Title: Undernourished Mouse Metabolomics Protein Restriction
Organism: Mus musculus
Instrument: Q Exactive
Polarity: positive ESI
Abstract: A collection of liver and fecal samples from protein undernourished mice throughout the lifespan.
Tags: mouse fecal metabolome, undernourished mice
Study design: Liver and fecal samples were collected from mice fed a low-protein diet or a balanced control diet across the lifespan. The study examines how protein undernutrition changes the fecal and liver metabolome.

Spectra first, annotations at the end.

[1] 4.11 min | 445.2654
70.0651:87[C4H8N+] 72.0807:420[C4H10N+] 84.0443:95[C4H6NO+] 86.0963:999[C5H12N+] 102.0548:155[C4H8NO2+] 120.0806:54[C8H10N+] 132.1019:67[C6H14NO2+] 173.0919:131[C7H13N2O3+] 187.1075:68[C8H15N2O3+] 201.0867:178[C8H13N2O4+] 201.1231:76[C9H17N2O3+] 215.1025:52[C9H15N2O4+] 215.1387:64[C10H19N2O3+] 229.1180:71[C10H17N2O4+] 231.1697:44[C11H23N2O3+] 243.1332:86[C11H19N2O4+] 245.1855:159[C12H25N2O3+] 314.1701:105[C14H24N3O5+]
[2] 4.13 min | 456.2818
69.0699:30 70.0651:999[C4H8N+] 72.0807:73[C4H10N+] 86.0963:438[C5H12N+] 127.0865:70[C6H11N2O+] 129.1022:28 141.1022:37 143.1178:36 155.0813:164[C7H11N2O2+] 155.1176:55[C8H15N2O+] 183.1128:38 200.1392:123[C9H18N3O2+] 212.1028:160[C9H14N3O3+] 228.1339:86[C10H18N3O3+] 229.1544:452[C11H21N2O3+] 297.1910:89[C14H25N4O3+] 325.1860:107[C15H25N4O4+] 456.2810:215[C21H38N5O6+ (precursor)]
[3] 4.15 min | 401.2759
55.0545:33 69.0699:44[C5H9+] 70.0651:142[C4H8N+] 72.0807:448[C4H10N+] 86.0963:999[C5H12N+] 132.1018:56[C6H14NO2+] 143.1177:57[C7H15N2O+] 157.0970:20 159.0914:31 170.0598:47[C11H8NO+] 171.1126:28 185.1646:320[C10H21N2O+] 189.1231:88[C8H17N2O3+] 213.1594:271[C11H21N2O2+] 215.1385:36 270.1808:40[C13H24N3O3+] 288.1917:42[C13H26N3O4+] 401.2754:39[C19H37N4O5+ (precursor)]
[4] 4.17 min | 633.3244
56.0497:58[C3H6N+] 70.0651:999[C4H8N+] 84.0443:904[C4H6NO+] 86.0963:197[C5H12N+] 101.0708:778[C4H9N2O+] 102.0548:90[C4H8NO2+] 120.0806:726[C8H10N+] 132.1018:95[C6H14NO2+] 181.0969:69[C9H13N2O2+] 186.0910:134[C12H12NO+] 229.1543:675[C11H21N2O3+] 231.1124:250[C13H15N2O2+] 249.1228:155[C13H17N2O3+] 259.1072:150[C14H15N2O3+] 276.1334:60[C14H18N3O3+] 339.2017:57 387.1655:183 405.1756:238[C19H25N4O6+]
[5] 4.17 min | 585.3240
70.0651:999[C4H8N+] 72.0807:24 84.0807:22 86.0963:177[C5H12N+] 101.0709:38 127.0865:129[C6H11N2O+] 129.0659:27 132.1018:73[C6H14NO2+] 155.0813:340[C7H11N2O2+] 198.1237:33 201.1232:72[C9H17N2O3+] 203.1387:26 226.1182:149[C10H16N3O3+] 229.1185:19 229.1544:17 244.1292:21 357.2125:558 454.2289:47[C20H32N5O7+]

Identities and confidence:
1 (445.2654): Likely formula C20H36N4O7 ([M+H]+, ion C20H37N4O7+). (p = 0.95)
2 (456.2818): Likely formula C21H37N5O6 ([M+H]+, ion C21H38N5O6+). Class: Polypeptides. (p = 0.99)
3 (401.2759): Likely formula C19H36N4O5 ([M+H]+, ion C19H37N4O5+). Class: Polypeptides. (p = 0.97)
4 (633.3244): Likely formula C30H44N6O9 ([M+H]+, ion C30H45N6O9+). Class: Polypeptides.
5 (585.3240): Likely formula C26H44N6O9 ([M+H]+, ion C26H45N6O9+). Class: Polypeptides. (p = 0.91)
